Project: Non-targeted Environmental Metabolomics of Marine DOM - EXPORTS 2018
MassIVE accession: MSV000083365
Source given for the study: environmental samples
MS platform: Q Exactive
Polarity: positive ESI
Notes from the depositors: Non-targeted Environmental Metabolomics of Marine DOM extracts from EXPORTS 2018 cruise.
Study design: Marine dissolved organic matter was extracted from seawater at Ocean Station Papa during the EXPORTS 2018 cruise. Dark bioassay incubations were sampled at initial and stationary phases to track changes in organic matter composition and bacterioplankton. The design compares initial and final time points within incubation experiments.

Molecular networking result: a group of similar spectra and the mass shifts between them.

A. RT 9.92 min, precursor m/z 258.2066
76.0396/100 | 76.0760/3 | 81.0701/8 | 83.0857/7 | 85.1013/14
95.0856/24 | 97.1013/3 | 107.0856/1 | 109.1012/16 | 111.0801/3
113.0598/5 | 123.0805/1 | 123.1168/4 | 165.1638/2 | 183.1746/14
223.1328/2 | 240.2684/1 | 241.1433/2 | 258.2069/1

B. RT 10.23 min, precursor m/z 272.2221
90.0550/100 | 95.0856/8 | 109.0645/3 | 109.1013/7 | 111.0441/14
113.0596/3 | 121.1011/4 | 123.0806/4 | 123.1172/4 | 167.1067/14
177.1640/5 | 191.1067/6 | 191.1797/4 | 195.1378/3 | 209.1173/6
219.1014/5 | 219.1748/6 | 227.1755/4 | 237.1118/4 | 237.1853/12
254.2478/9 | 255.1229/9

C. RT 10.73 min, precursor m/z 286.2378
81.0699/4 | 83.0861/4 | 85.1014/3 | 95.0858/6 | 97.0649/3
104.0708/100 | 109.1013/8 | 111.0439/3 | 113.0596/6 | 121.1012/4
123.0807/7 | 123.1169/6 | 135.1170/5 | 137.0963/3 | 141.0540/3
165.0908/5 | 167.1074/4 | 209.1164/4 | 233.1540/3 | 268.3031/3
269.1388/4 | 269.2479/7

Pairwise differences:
C = A +C2H4 (28.0312)
C = B +CH2 (14.0157)

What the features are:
A: Level 3: C14H27NO3 | [M+H]+ | N-Lauroylglycine or isomer | CCCCCCCCCCCC(=O)NCC(=O)O Chain, branch and double-bond positions are not determined.
C: The ion is C16H32NO3+.
B: The ion is C15H30NO3+. Confidence 1.00.
